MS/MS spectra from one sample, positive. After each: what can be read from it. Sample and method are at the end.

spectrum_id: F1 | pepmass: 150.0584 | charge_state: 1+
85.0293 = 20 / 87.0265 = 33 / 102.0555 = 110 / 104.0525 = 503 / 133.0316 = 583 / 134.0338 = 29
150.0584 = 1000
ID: C5H11NO2S, seen as [M+H]+; assigned to Methionine, CSCCC(N)C(=O)O. Likely class: Carboxylic acids and derivatives. Observed at 19 s.
Ranked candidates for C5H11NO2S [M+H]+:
- 91% Methionine, CSCCC(N)C(=O)O
- 9% none of these
Annotated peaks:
- m/z 87.0265 C4H7S+ loss of CH5NO2
- m/z 102.0555 C4H8NO2+ loss of CH4S
- m/z 104.0525 C4H10NS+ loss of CH2O2
- m/z 133.0316 C5H9O2S+ loss of NH3
- m/z 150.0584 C5H12NO2S+ (precursor)

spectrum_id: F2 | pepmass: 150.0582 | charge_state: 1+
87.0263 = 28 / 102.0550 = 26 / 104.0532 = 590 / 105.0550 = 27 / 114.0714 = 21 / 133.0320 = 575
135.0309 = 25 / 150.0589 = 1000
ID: C5H11NO2S, seen as [M+H]+; assigned to Methionine, CSCCC(N)C(=O)O. Likely class: Carboxylic acids and derivatives. Observed at 21 s.
Ranked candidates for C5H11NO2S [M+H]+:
- 91% Methionine, CSCCC(N)C(=O)O
- 9% none of these
Annotated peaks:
- m/z 87.0263 C4H7S+ loss of CH5NO2
- m/z 102.0550 C4H8NO2+ loss of CH4S
- m/z 104.0532 C4H10NS+ loss of CH2O2
- m/z 133.0320 C5H9O2S+ loss of NH3
- m/z 150.0589 C5H12NO2S+ (precursor)

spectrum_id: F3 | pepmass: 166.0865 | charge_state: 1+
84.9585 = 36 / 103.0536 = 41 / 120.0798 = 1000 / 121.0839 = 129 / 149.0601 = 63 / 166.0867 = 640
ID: C9H11NO2, seen as [M+H]+; assigned to Phenylalanine, NC(Cc1ccccc1)C(=O)O. Likely class: Carboxylic acids and derivatives. Observed at 54 s.
Ranked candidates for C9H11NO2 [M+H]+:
- 92% Phenylalanine, NC(Cc1ccccc1)C(=O)O
- 8% none of these
Annotated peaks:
- m/z 103.0536 C8H7+ loss of CH5NO2
- m/z 120.0798 C8H10N+ phenylalanine immonium
- m/z 149.0601 C9H9O2+ loss of NH3
- m/z 166.0867 C9H12NO2+ (precursor)

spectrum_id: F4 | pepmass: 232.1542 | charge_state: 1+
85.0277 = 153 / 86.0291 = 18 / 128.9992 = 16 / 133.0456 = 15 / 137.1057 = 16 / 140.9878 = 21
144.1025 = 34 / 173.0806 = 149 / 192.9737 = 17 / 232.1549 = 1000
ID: Level 3: CAR 4:0 | C11H21NO4 | [M+H]+. The spectrum gives chain length, not branching or attachment site. Observed at 101 s.
Annotated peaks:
- m/z 85.0277 C4H5O2+
- m/z 144.1025 C7H14NO2+ loss of C4H8O2
- m/z 173.0806 C8H13O4+ loss of C3H9N
- m/z 232.1549 C11H22NO4+ (precursor)

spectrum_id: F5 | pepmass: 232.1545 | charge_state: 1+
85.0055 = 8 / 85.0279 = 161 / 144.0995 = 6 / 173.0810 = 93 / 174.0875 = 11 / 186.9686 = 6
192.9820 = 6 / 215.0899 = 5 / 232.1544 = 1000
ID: The ion is C11H22NO4+. Observed at 104 s.
Annotated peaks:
- m/z 85.0279 C4H5O2+
- m/z 173.0810 C8H13O4+ loss of C3H9N
- m/z 232.1544 C11H22NO4+ (precursor)

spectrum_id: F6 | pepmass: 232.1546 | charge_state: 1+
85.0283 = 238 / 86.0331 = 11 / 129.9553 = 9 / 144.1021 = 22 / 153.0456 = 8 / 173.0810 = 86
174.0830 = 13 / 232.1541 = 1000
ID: CAR 4:0, C11H21NO4, [M+H]+ (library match). The spectrum gives chain length, not branching or attachment site. Belongs to acylcarnitine. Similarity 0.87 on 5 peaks. Observed at 107 s.
Annotated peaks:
- m/z 85.0283 C4H5O2+
- m/z 144.1021 C7H14NO2+ loss of C4H8O2
- m/z 173.0810 C8H13O4+ loss of C3H9N
- m/z 232.1541 C11H22NO4+ (precursor)

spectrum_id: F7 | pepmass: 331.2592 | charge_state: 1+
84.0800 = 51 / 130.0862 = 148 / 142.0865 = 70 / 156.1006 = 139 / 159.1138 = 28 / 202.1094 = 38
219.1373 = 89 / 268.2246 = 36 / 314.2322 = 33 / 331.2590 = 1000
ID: C17H35N2O4+; most likely C17H34N2O4 as [M+H]+. No structure assigned. Likely class: Carboxylic acids and derivatives. Observed at 147 s.
Annotated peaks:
- m/z 84.0800 C5H10N+
- m/z 130.0862 C6H12NO2+
- m/z 142.0865 C7H12NO2+
- m/z 156.1006 C8H14NO2+
- m/z 268.2246 C16H30NO2+ loss of CH5NO2
- m/z 314.2322 C17H32NO4+ loss of NH3
- m/z 331.2590 C17H35N2O4+ (precursor)

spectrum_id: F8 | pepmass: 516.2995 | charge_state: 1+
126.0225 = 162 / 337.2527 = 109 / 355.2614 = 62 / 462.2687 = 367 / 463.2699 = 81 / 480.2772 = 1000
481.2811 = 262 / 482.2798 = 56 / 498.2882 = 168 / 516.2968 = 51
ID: [M+H]+ of taurohyocholic acid (C26H45NO7S); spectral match. CC(CCC(=O)NCCS(=O)(=O)O)C1CCC2C3C(O)C(O)C4CC(O)CCC4(C)C3CCC12C. Compound class: Lipids and lipid-like molecules > Steroids and steroid derivatives. Observed at 149 s.
Annotated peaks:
- m/z 126.0225 C2H8NO3S+
- m/z 337.2527 C24H33O+
- m/z 355.2614 C24H35O2+
- m/z 462.2687 C26H40NO4S+ loss of 3 H2O
- m/z 480.2772 C26H42NO5S+ loss of 2 H2O
- m/z 498.2882 C26H44NO6S+ loss of H2O
- m/z 516.2968 C26H46NO7S+ (precursor)

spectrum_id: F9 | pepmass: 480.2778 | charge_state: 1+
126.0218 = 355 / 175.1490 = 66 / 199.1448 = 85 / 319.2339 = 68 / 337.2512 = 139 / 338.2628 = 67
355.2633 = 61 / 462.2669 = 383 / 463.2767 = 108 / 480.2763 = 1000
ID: The ion is C26H42NO5S+. Likely class: Steroids and steroid derivatives. Possibly formed in the source. Observed at 152 s.
Annotated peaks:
- m/z 126.0218 C2H8NO3S+
- m/z 175.1490 C13H19+
- m/z 337.2512 C24H33O+
- m/z 462.2669 C26H40NO4S+ loss of H2O
- m/z 463.2767 C26H41NO4S+•
- m/z 480.2763 C26H42NO5S+ (precursor)

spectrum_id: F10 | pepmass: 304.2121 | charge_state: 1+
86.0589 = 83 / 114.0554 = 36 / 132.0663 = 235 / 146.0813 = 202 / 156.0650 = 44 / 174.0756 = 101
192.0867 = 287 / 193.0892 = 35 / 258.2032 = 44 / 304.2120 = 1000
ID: C15H30NO5+; most likely C15H29NO5 as [M+H]+. No structure assigned. Likely class: Carboxylic acids and derivatives. Observed at 160 s.
Annotated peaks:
- m/z 86.0589 C4H8NO+
- m/z 114.0554 C5H8NO2+
- m/z 132.0663 C5H10NO3+
- m/z 146.0813 C6H12NO3+
- m/z 156.0650 C7H10NO3+
- m/z 174.0756 C7H12NO4+
- m/z 192.0867 C7H14NO5+
- m/z 304.2120 C15H30NO5+ (precursor)

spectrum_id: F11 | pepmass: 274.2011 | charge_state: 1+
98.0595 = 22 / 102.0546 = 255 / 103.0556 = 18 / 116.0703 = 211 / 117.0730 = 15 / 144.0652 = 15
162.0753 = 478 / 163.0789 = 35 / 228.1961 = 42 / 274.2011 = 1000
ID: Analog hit: aminoadipic-acid-C10:0 | CCCCCCCCCC(=O)NC(CCCC(=O)O)C(=O)O | [M+H]+ | delta -42.0106 | -C2H2O. Formula C14H27NO4, [M+H]+. The link is tentative. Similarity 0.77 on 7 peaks. Observed at 161 s.
Annotated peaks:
- m/z 98.0595 C5H8NO+
- m/z 102.0546 C4H8NO2+
- m/z 116.0703 C5H10NO2+
- m/z 144.0652 C6H10NO3+
- m/z 162.0753 C6H12NO4+
- m/z 228.1961 C13H26NO2+ loss of CH2O2
- m/z 274.2011 C14H28NO4+ (precursor)

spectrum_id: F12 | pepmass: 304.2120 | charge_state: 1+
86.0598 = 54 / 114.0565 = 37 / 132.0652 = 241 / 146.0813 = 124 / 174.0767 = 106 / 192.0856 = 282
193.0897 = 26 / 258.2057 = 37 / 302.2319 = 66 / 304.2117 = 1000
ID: C15H30NO5+; most likely C15H29NO5 as [M+H]+. No structure assigned. Likely class: Carboxylic acids and derivatives. Observed at 162 s.
Annotated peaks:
- m/z 86.0598 C4H8NO+
- m/z 132.0652 C5H10NO3+
- m/z 146.0813 C6H12NO3+
- m/z 174.0767 C7H12NO4+
- m/z 192.0856 C7H14NO5+
- m/z 258.2057 C14H28NO3+ loss of CH2O2
- m/z 304.2117 C15H30NO5+ (precursor)

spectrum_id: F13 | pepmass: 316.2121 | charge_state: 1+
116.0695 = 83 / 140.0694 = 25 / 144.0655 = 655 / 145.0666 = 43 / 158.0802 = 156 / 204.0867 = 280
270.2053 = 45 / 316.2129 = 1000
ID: C16H30NO5+; most likely C16H29NO5 as [M+H]+. No structure assigned. Likely class: Carboxylic acids and derivatives. Observed at 163 s.
Annotated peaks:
- m/z 116.0695 C5H10NO2+
- m/z 144.0655 C6H10NO3+
- m/z 158.0802 C7H12NO3+
- m/z 204.0867 C8H14NO5+
- m/z 270.2053 C15H28NO3+ loss of CH2O2
- m/z 316.2129 C16H30NO5+ (precursor)

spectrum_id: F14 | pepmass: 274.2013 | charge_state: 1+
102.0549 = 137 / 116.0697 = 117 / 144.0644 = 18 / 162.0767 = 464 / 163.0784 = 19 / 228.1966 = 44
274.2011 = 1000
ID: C14H28NO4+; most likely C14H27NO4 as [M+H]+. No structure assigned. Likely class: Carboxylic acids and derivatives. Observed at 163 s.
Annotated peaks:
- m/z 102.0549 C4H8NO2+
- m/z 116.0697 C5H10NO2+
- m/z 162.0767 C6H12NO4+
- m/z 228.1966 C13H26NO2+ loss of CH2O2
- m/z 274.2011 C14H28NO4+ (precursor)

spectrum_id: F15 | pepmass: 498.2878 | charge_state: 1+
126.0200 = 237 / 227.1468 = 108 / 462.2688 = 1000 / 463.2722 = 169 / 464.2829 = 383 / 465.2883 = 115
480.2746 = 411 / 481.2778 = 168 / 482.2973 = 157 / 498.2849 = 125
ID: The ion is C26H44NO6S+. Likely class: Steroids and steroid derivatives. Observed at 166 s.
Annotated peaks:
- m/z 227.1468 C13H23OS+
- m/z 462.2688 C26H40NO4S+ loss of 2 H2O
- m/z 480.2746 C26H42NO5S+ loss of H2O
- m/z 498.2849 C26H44NO6S+ (precursor)

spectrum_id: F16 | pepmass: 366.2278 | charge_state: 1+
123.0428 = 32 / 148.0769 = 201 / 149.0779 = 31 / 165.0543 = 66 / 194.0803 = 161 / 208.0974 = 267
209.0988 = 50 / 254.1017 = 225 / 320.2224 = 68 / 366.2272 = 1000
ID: C20H32NO5+; most likely C20H31NO5 as [M+H]+. No structure assigned. Likely class: Carboxylic acids and derivatives. Observed at 168 s.
Annotated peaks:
- m/z 123.0428 C7H7O2+
- m/z 165.0543 C9H9O3+
- m/z 194.0803 C10H12NO3+
- m/z 208.0974 C11H14NO3+
- m/z 254.1017 C12H16NO5+
- m/z 320.2224 C19H30NO3+ loss of CH2O2
- m/z 366.2272 C20H32NO5+ (precursor)

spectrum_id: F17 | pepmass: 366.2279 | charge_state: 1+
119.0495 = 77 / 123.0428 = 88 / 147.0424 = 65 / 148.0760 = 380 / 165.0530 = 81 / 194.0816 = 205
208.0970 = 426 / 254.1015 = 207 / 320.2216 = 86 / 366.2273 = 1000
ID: C20H32NO5+; most likely C20H31NO5 as [M+H]+. No structure assigned. Likely class: Carboxylic acids and derivatives. Observed at 169 s.
Annotated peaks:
- m/z 119.0495 C8H7O+
- m/z 123.0428 C7H7O2+
- m/z 148.0760 C9H10NO+
- m/z 194.0816 C10H12NO3+
- m/z 208.0970 C11H14NO3+
- m/z 254.1015 C12H16NO5+
- m/z 320.2216 C19H30NO3+ loss of CH2O2
- m/z 366.2273 C20H32NO5+ (precursor)

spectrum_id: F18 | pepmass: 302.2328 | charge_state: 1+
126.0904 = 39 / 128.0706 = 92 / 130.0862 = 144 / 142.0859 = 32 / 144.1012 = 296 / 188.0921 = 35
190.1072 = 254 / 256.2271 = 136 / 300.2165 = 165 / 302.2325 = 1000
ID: The ion is C16H32NO4+. Likely class: Carboxylic acids and derivatives. Observed at 170 s.
Annotated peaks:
- m/z 126.0904 C7H12NO+
- m/z 128.0706 C6H10NO2+
- m/z 130.0862 C6H12NO2+
- m/z 142.0859 C7H12NO2+
- m/z 144.1012 C7H14NO2+
- m/z 188.0921 C8H14NO4+
- m/z 190.1072 C8H16NO4+
- m/z 256.2271 C15H30NO2+ loss of CH2O2
- m/z 302.2325 C16H32NO4+ (precursor)

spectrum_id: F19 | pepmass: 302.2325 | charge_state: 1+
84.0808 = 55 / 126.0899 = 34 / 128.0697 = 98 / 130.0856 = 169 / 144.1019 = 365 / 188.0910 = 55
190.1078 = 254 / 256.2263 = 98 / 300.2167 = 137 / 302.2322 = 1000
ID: The ion is C16H32NO4+. Likely class: Carboxylic acids and derivatives. Observed at 171 s.
Annotated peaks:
- m/z 84.0808 C5H10N+
- m/z 126.0899 C7H12NO+
- m/z 128.0697 C6H10NO2+
- m/z 130.0856 C6H12NO2+
- m/z 144.1019 C7H14NO2+
- m/z 188.0910 C8H14NO4+
- m/z 190.1078 C8H16NO4+
- m/z 256.2263 C15H30NO2+ loss of CH2O2
- m/z 302.2322 C16H32NO4+ (precursor)

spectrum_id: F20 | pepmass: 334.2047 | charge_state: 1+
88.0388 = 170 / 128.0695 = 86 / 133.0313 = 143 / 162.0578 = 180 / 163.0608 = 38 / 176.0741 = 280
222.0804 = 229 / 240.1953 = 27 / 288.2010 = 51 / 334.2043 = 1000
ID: C16H32NO4S+; most likely C16H31NO4S as [M+H]+. No structure assigned. Likely class: Carboxylic acids and derivatives. Observed at 172 s.
Annotated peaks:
- m/z 88.0388 C3H6NO2+
- m/z 128.0695 C6H10NO2+
- m/z 133.0313 C5H9O2S+
- m/z 162.0578 C6H12NO2S+
- m/z 176.0741 C7H14NO2S+
- m/z 222.0804 C8H16NO4S+
- m/z 240.1953 C14H26NO2+ loss of C2H6O2S
- m/z 334.2043 C16H32NO4S+ (precursor)

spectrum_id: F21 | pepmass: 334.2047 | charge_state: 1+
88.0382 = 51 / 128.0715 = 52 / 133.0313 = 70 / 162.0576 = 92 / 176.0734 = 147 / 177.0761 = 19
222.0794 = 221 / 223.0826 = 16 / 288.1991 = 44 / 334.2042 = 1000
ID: C16H32NO4S+; most likely C16H31NO4S as [M+H]+. No structure assigned. Likely class: Carboxylic acids and derivatives. Observed at 173 s.
Annotated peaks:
- m/z 88.0382 C3H6NO2+
- m/z 128.0715 C6H10NO2+
- m/z 133.0313 C5H9O2S+
- m/z 162.0576 C6H12NO2S+
- m/z 176.0734 C7H14NO2S+
- m/z 222.0794 C8H16NO4S+
- m/z 288.1991 C15H30NO2S+ loss of CH2O2
- m/z 334.2042 C16H32NO4S+ (precursor)

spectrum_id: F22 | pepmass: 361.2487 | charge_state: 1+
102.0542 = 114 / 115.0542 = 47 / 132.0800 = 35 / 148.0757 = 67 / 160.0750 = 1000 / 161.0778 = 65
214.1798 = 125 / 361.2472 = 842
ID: C21H33N2O3+; most likely C21H32N2O3 as [M+H]+. No structure assigned. Likely class: Indoles and derivatives. Observed at 173 s.
Ranked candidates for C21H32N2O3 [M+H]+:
- 9% CCCCCCCCOC(=O)CCNCCc1c[nH]c2ccc(O)cc12 (in silico)
- 8% CCCCC(CC)COC(=O)CCNCCc1c[nH]c2ccc(O)cc12 (in silico)
- 83% none of these
Annotated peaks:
- m/z 102.0542 C4H8NO2+
- m/z 115.0542 C9H7+
- m/z 148.0757 C9H10NO+
- m/z 160.0750 C10H10NO+
- m/z 214.1798 C12H24NO2+
- m/z 361.2472 C21H33N2O3+ (precursor)

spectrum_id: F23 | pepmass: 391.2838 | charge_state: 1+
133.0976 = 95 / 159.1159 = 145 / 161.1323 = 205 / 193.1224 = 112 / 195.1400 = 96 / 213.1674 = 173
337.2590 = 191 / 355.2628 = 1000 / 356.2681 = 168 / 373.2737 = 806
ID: The ion is C24H39O4+. Likely class: Steroids and steroid derivatives. Observed at 174 s.
Annotated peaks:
- m/z 159.1159 C12H15+
- m/z 161.1323 C12H17+
- m/z 193.1224 C12H17O2+
- m/z 355.2628 C24H35O2+ loss of 2 H2O
- m/z 373.2737 C24H37O3+ loss of H2O

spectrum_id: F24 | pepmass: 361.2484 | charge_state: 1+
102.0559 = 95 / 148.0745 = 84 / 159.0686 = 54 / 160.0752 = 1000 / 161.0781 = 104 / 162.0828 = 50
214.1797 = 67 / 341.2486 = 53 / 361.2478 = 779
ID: C21H33N2O3+; most likely C21H32N2O3 as [M+H]+. No structure assigned. Likely class: Indoles and derivatives. Observed at 174 s.
Ranked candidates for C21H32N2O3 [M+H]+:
- 9% CCCCCCCCOC(=O)CCNCCc1c[nH]c2ccc(O)cc12 (in silico)
- 8% CCCCC(CC)COC(=O)CCNCCc1c[nH]c2ccc(O)cc12 (in silico)
- 83% none of these
Annotated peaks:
- m/z 102.0559 C4H8NO2+
- m/z 148.0745 C9H10NO+
- m/z 160.0752 C10H10NO+
- m/z 214.1797 C12H24NO2+
- m/z 361.2478 C21H33N2O3+ (precursor)

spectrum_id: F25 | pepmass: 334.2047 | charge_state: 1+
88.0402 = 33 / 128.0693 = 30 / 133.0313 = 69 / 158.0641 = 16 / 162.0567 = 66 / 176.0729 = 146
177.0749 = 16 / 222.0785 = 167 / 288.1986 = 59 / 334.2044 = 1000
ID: C16H32NO4S+; most likely C16H31NO4S as [M+H]+. No structure assigned. Likely class: Carboxylic acids and derivatives. Observed at 175 s.
Annotated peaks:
- m/z 88.0402 C3H6NO2+
- m/z 128.0693 C6H10NO2+
- m/z 133.0313 C5H9O2S+
- m/z 158.0641 C7H12NOS+
- m/z 176.0729 C7H14NO2S+
- m/z 222.0785 C8H16NO4S+
- m/z 288.1986 C15H30NO2S+ loss of CH2O2
- m/z 334.2044 C16H32NO4S+ (precursor)

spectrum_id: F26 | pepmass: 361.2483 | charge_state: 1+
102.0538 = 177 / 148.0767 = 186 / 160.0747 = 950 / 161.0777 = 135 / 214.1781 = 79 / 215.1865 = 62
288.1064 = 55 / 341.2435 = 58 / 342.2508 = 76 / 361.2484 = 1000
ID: C21H33N2O3+; most likely C21H32N2O3 as [M+H]+. No structure assigned. Likely class: Indoles and derivatives. Observed at 175 s.
Annotated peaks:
- m/z 102.0538 C4H8NO2+
- m/z 160.0747 C10H10NO+
- m/z 214.1781 C12H24NO2+
- m/z 361.2484 C21H33N2O3+ (precursor)

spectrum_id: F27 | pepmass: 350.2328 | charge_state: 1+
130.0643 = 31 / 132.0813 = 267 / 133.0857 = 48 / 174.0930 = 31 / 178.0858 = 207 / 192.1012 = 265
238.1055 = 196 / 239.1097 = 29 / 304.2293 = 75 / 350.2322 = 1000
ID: C20H32NO4+; most likely C20H31NO4 as [M+H]+. No structure assigned. Likely class: Carboxylic acids and derivatives. Observed at 182 s.
Ranked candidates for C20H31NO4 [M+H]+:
- 16% CCCCC(CC)COC(=O)CCNC(Cc1ccccc1)C(=O)O (in silico)
- 84% none of these
Annotated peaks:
- m/z 130.0643 C9H8N+
- m/z 132.0813 C9H10N+
- m/z 178.0858 C10H12NO2+
- m/z 192.1012 C11H14NO2+
- m/z 238.1055 C12H16NO4+
- m/z 350.2322 C20H32NO4+ (precursor)

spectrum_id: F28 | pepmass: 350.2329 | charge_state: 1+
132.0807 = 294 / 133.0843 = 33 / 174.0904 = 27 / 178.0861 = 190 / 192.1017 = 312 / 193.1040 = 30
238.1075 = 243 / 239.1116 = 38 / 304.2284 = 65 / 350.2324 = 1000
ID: C20H32NO4+; most likely C20H31NO4 as [M+H]+. No structure assigned. Likely class: Carboxylic acids and derivatives. Observed at 183 s.
Ranked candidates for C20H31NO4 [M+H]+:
- 16% CCCCC(CC)COC(=O)CCNC(Cc1ccccc1)C(=O)O (in silico)
- 84% none of these
Annotated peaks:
- m/z 132.0807 C9H10N+
- m/z 174.0904 C11H12NO+
- m/z 178.0861 C10H12NO2+
- m/z 192.1017 C11H14NO2+
- m/z 238.1075 C12H16NO4+
- m/z 304.2284 C19H30NO2+ loss of CH2O2
- m/z 350.2324 C20H32NO4+ (precursor)

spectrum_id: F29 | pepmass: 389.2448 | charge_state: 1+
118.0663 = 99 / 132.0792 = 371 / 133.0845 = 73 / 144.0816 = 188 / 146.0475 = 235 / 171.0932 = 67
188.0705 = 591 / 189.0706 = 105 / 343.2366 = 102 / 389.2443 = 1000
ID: C22H33N2O4+; most likely C22H32N2O4 as [M+H]+. No structure assigned. Likely class: Carboxylic acids and derivatives. Observed at 184 s.
Ranked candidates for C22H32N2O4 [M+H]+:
- 9% CCCCCCCCOC(=O)CCNC(Cc1c[nH]c2ccccc12)C(=O)O (in silico)
- 8% CCCCC(CC)COC(=O)CCNC(Cc1c[nH]c2ccccc12)C(=O)O (in silico)
- 83% none of these
Annotated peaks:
- m/z 144.0816 C10H10N+
- m/z 146.0475 C8H6N2O+•
- m/z 188.0705 C11H10NO2+
- m/z 189.0706 C15H9+
- m/z 343.2366 C21H31N2O2+ loss of CH2O2
- m/z 389.2443 C22H33N2O4+ (precursor)

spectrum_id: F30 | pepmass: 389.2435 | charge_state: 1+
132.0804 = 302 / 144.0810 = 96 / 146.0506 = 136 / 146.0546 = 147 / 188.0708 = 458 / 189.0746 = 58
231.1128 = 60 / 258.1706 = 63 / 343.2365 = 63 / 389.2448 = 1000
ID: C22H33N2O4+; most likely C22H32N2O4 as [M+H]+. No structure assigned. Likely class: Carboxylic acids and derivatives. Observed at 186 s.
Ranked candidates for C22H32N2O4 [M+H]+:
- 9% CCCCCCCCOC(=O)CCNC(Cc1c[nH]c2ccccc12)C(=O)O (in silico)
- 8% CCCCC(CC)COC(=O)CCNC(Cc1c[nH]c2ccccc12)C(=O)O (in silico)
- 83% none of these
Annotated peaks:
- m/z 132.0804 C9H10N+
- m/z 144.0810 C10H10N+
- m/z 188.0708 C11H10NO2+
- m/z 231.1128 C13H15N2O2+
- m/z 258.1706 C13H24NO4+
- m/z 343.2365 C21H31N2O2+ loss of CH2O2
- m/z 389.2448 C22H33N2O4+ (precursor)

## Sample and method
Species: Mus musculus
MS platform: maXis
Health: autism spectrum disorder model
Title: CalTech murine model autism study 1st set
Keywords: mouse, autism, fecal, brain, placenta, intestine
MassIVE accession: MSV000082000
